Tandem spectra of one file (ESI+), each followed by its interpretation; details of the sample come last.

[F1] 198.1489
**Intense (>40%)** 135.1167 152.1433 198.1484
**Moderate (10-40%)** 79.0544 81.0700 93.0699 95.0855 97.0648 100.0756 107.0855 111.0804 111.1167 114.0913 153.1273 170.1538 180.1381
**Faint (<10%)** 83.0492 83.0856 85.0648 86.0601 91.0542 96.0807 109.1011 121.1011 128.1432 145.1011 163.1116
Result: Composition C11H20NO2+; not identified further. RT = 350 s.
Peaks:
  198.1484 C11H20NO2+ precursor
  180.1381 C11H18NO+
  170.1538 C10H20NO+
  163.1116 C11H15O+
  153.1273 C10H17O+
  152.1433 C10H18N+
  145.1011 C11H13+
  135.1167 C10H15+
  128.1432 C8H18N+
  121.1011 C9H13+
  114.0913 C6H12NO+
  111.1167 C8H15+
  111.0804 C7H11O+
  109.1011 C8H13+
  107.0855 C8H11+
  100.0756 C5H10NO+
  97.0648 C6H9O+
  96.0807 C6H10N+
  95.0855 C7H11+
  93.0699 C7H9+
  91.0542 C7H7+
  86.0601 C4H8NO+
  85.0648 C5H9O+
  83.0856 C6H11+
  83.0492 C5H7O+
  81.0700 C6H9+
  79.0544 C6H7+

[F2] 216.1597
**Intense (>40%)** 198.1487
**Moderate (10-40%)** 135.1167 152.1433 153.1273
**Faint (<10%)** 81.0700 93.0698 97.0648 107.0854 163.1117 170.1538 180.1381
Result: Likely formula C11H21NO3 ([M+H]+, ion C11H22NO3+). RT = 350 s.
Structure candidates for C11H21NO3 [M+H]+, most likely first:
  11-amino-11-oxoundecanoic acid, NC(=O)CCCCCCCCCC(=O)O (in silico): 0.19
  11-amino-2-oxoundecanoic acid, NCCCCCCCCCC(=O)C(=O)O: 0.03
  other: 0.78
Peaks:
  198.1487 C11H20NO2+
  180.1381 C11H18NO+
  170.1538 C10H20NO+
  163.1117 C11H15O+
  153.1273 C10H17O+
  152.1433 C10H18N+
  135.1167 C10H15+
  107.0854 C8H11+
  97.0648 C6H9O+
  93.0698 C7H9+
  81.0700 C6H9+

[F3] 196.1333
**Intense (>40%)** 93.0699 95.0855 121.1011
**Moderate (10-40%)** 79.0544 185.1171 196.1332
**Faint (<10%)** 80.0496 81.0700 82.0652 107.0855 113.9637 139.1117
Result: Composition C11H18NO2+; not identified further. RT = 364 s.
Peaks:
  196.1332 C11H18NO2+ precursor
  139.1117 C9H15O+
  121.1011 C9H13+
  107.0855 C8H11+
  95.0855 C7H11+
  93.0699 C7H9+
  82.0652 C5H8N+
  81.0700 C6H9+
  80.0496 C5H6N+
  79.0544 C6H7+

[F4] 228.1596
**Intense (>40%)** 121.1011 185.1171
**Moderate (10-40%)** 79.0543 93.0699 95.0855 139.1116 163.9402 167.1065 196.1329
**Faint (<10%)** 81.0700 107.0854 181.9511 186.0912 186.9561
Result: Composition C12H22NO3+; not identified further. RT = 365 s.
Peaks:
  196.1329 C11H18NO2+
  185.1171 C10H17O3+
  167.1065 C10H15O2+
  139.1116 C9H15O+
  121.1011 C9H13+
  107.0854 C8H11+
  95.0855 C7H11+
  93.0699 C7H9+
  81.0700 C6H9+
  79.0543 C6H7+

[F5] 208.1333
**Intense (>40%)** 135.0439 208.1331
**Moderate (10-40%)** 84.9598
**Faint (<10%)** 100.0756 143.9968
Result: Composition C12H18NO2+; not identified further. RT = 372 s.
Peaks:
  208.1331 C12H18NO2+ precursor
  135.0439 C8H7O2+
  100.0756 C5H10NO+

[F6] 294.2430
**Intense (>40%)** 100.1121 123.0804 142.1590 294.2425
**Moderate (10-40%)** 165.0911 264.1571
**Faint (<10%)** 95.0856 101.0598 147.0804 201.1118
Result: Composition C18H32NO2+; not identified further. RT = 372 s.
Peaks:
  294.2425 C18H32NO2+ precursor
  165.0911 C10H13O2+
  147.0804 C10H11O+
  142.1590 C9H20N+
  123.0804 C8H11O+
  101.0598 C5H9O2+
  100.1121 C6H14N+
  95.0856 C7H11+

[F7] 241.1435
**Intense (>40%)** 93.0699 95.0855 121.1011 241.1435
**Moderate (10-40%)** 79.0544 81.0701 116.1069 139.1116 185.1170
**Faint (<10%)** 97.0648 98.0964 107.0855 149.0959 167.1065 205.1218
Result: Composition C13H21O4+; not identified further. RT = 374 s.
Peaks:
  241.1435 C13H21O4+ precursor
  205.1218 C13H17O2+
  185.1170 C10H17O3+
  167.1065 C10H15O2+
  149.0959 C10H13O+
  139.1116 C9H15O+
  121.1011 C9H13+
  107.0855 C8H11+
  97.0648 C6H9O+
  95.0855 C7H11+
  93.0699 C7H9+
  81.0701 C6H9+
  79.0544 C6H7+

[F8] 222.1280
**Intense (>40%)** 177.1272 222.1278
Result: No confident match or formula. RT = 378 s

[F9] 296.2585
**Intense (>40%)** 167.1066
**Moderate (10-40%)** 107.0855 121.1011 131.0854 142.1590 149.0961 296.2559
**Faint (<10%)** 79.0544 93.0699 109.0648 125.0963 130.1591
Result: Composition C18H34NO2+; not identified further. RT = 379 s.
Peaks:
  296.2559 C18H34NO2+ precursor
  167.1066 C10H15O2+
  149.0961 C10H13O+
  142.1590 C9H20N+
  131.0854 C10H11+
  130.1591 C8H20N+
  125.0963 C8H13O+
  121.1011 C9H13+
  109.0648 C7H9O+
  107.0855 C8H11+
  93.0699 C7H9+
  79.0544 C6H7+

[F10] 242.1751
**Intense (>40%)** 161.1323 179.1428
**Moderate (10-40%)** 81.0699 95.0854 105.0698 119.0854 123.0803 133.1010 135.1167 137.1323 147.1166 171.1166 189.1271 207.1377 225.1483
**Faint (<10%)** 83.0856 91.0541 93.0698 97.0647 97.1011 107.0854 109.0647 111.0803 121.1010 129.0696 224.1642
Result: Composition C13H24NO3+; not identified further. RT = 385 s.
Peaks:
  225.1483 C13H21O3+
  224.1642 C13H22NO2+
  207.1377 C13H19O2+
  189.1271 C13H17O+
  179.1428 C12H19O+
  171.1166 C13H15+
  161.1323 C12H17+
  147.1166 C11H15+
  137.1323 C10H17+
  135.1167 C10H15+
  133.1010 C10H13+
  129.0696 C10H9+
  123.0803 C8H11O+
  121.1010 C9H13+
  119.0854 C9H11+
  111.0803 C7H11O+
  109.0647 C7H9O+
  107.0854 C8H11+
  105.0698 C8H9+
  97.1011 C7H13+
  97.0647 C6H9O+
  95.0854 C7H11+
  93.0698 C7H9+
  91.0541 C7H7+
  83.0856 C6H11+
  81.0699 C6H9+

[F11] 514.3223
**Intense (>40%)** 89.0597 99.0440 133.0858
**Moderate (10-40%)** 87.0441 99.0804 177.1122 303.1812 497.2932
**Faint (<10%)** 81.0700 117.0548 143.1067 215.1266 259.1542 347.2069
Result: Likely formula C23H44O11 ([M+NH4]+, ion C23H48NO11+). RT = 389 s.
Peaks:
  259.1542 C13H23O5+
  177.1122 C8H17O4+
  143.1067 C8H15O2+
  133.0858 C6H13O3+
  117.0548 C5H9O3+
  99.0804 C6H11O+
  99.0440 C5H7O2+
  89.0597 C4H9O2+
  87.0441 C4H7O2+
  81.0700 C6H9+

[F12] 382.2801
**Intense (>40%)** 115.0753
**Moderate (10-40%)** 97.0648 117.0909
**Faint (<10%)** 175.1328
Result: Likely formula C18H36O7 ([M+NH4]+, ion C18H40NO7+). RT = 389 s.
Structure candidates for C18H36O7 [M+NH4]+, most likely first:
  CC(O)COC(C)COC(C)COC(C)COC(C)COCC1CO1 (in silico): 0.07
  CC(O)COC(C)COCC(C)OCC(C)OCC1COC(C)(C)O1: 0.04
  CC(=O)COCC(C)OCC(C)OCC(C)OCC(C)OCC(C)O (in silico): 0.03
  other: 0.86
Peaks:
  175.1328 C9H19O3+
  117.0909 C6H13O2+
  115.0753 C6H11O2+
  97.0648 C6H9O+

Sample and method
Source given for the study: environmental samples
Instrument: Q Exactive
Preparation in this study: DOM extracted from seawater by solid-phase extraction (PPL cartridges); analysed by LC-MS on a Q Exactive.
Extract: solid-phase extraction (PPL)
Material: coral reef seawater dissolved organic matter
Method: Q Exactive LC-MS
Setting: coral reef
Study: DOM - Curacao Coral Reef
Accession: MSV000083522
